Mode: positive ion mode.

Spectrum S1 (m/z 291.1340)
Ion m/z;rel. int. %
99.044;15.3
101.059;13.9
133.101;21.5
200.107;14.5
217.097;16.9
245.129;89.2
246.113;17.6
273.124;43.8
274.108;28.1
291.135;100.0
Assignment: Ion formula C15H19N2O4+; adduct and structure open. Confidence 0.99. Retention time: 3.6 min.
Fragment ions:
99.044 C5H7O2+
101.059 C5H9O2+
133.101 C10H13+
200.107 C13H14NO+ (loss of C2H5NO3)
217.097 C12H13N2O2+ (loss of C3H6O2)
245.129 C14H17N2O2+ (loss of CH2O2)
246.113 C14H16NO3+ (loss of CH3NO)
273.124 C15H17N2O3+ (loss of H2O)
274.108 C15H16NO4+ (loss of NH3)
291.135 precursor

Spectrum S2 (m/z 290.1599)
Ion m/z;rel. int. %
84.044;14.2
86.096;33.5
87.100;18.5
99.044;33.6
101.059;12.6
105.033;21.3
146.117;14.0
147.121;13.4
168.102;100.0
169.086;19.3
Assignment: Ion formula C13H24NO6+; adduct and structure open. Confidence 0.91. Retention time: 3.7 min.
Fragment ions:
84.044 C4H6NO+
86.096 C5H12N+
99.044 C5H7O2+
101.059 C5H9O2+
105.033 C7H5O+
146.117 C7H16NO2+
168.102 C9H14NO2+
169.086 C9H13O3+

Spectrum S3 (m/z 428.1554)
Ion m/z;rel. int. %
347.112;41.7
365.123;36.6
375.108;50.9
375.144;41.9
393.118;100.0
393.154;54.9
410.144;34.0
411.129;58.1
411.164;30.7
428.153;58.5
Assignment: Ion formula C19H26NO10+; adduct and structure open. Confidence 0.91. Retention time: 3.7 min.
Fragment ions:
347.112 C18H19O7+ (loss of CH7NO3)
365.123 C18H21O8+ (loss of CH5NO2)
375.108 C19H19O8+ (loss of 2 H2O + NH3)
393.118 C19H21O9+ (loss of H2O + NH3)
410.144 C19H24NO9+ (loss of H2O)
411.129 C19H23O10+ (loss of NH3)
428.153 precursor

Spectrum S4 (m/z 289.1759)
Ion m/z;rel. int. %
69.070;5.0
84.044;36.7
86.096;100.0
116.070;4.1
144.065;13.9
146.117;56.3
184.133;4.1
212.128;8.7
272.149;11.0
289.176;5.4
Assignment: C13H25N2O5+; most likely C13H24N2O5 as [M+H]+. No structure assigned. Likely class: Carboxylic acids and derivatives. Confidence 1.00. Retention time: 3.7 min.
Fragment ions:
69.070 C5H9+
84.044 C4H6NO+
86.096 C5H12N+
116.070 C5H10NO2+
144.065 C6H10NO3+
146.117 C7H16NO2+
184.133 C10H18NO2+
212.128 C11H18NO3+ (loss of C2H7NO2)
272.149 C13H22NO5+ (loss of NH3)
289.176 precursor
Ranked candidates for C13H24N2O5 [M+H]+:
COC(=O)C(N)CCC(=O)NC(CC(C)C)C(=O)OC (in silico): 13%
none of these: 87%

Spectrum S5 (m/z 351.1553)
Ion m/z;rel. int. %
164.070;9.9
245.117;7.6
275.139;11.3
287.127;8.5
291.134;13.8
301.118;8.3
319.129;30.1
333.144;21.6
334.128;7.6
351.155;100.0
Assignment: Ion formula C17H23N2O6+; adduct and structure open. Confidence 1.00. Retention time: 3.7 min.
Fragment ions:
164.070 C9H10NO2+
245.117 C15H17O3+
275.139 C15H19N2O3+ (loss of C2H4O3)
291.134 C15H19N2O4+ (loss of C2H4O2)
301.118 C16H17N2O4+ (loss of CH6O2)
319.129 C16H19N2O5+ (loss of CH4O)
333.144 C17H21N2O5+ (loss of H2O)
334.128 C17H20NO6+ (loss of NH3)
351.155 precursor

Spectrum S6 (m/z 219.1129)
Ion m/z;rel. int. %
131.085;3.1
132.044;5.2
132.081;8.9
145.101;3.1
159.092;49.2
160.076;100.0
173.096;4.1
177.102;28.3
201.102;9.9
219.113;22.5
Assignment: Ion formula C12H15N2O2+; adduct and structure open. Likely class: Indoles and derivatives. Confidence 1.00. Retention time: 3.7 min.
Fragment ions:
132.044 C8H6NO+ (loss of C4H9NO)
132.081 C9H10N+ (loss of C3H5NO2)
159.092 C10H11N2+ (loss of C2H4O2)
160.076 C10H10NO+ (loss of C2H5NO)
177.102 C10H13N2O+ (loss of C2H2O)
201.102 C12H13N2O+ (loss of H2O)
219.113 precursor

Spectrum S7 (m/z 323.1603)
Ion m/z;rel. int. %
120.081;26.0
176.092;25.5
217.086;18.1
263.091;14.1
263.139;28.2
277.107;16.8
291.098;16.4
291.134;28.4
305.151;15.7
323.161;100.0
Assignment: C16H23N2O5+; most likely C16H22N2O5 as [M+H]+. No structure assigned. Confidence 0.79. Retention time: 3.7 min.
Fragment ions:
120.081 C8H10N+
176.092 C7H14NO4+
217.086 C13H13O3+
263.091 C14H15O5+ (loss of C2H8N2)
263.139 C14H19N2O3+ (loss of C2H4O2)
277.107 C15H17O5+ (loss of CH6N2)
291.134 C15H19N2O4+ (loss of CH4O)
323.161 precursor

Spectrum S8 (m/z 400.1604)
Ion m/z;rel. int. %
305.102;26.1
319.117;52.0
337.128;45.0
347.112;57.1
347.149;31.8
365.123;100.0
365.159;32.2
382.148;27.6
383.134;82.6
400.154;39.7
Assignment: Ion formula C18H26NO9+; adduct and structure open. Confidence 1.00. Retention time: 3.7 min.
Fragment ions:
305.102 C16H17O6+ (loss of C2H9NO3)
319.117 C17H19O6+ (loss of CH7NO3)
337.128 C17H21O7+ (loss of CH5NO2)
347.112 C18H19O7+ (loss of 2 H2O + NH3)
365.123 C18H21O8+ (loss of H2O + NH3)
382.148 C18H24NO8+ (loss of H2O)
383.134 C18H23O9+ (loss of NH3)

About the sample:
MS platform: Orbitrap Fusion Lumos
Study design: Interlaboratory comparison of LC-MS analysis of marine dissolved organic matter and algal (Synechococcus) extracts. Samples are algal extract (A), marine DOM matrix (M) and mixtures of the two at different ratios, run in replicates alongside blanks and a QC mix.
Sample: material: algal extract mixed with marine dissolved organic matter; method: positive mode, MS2, Orbitrap Fusion Lumos
Project: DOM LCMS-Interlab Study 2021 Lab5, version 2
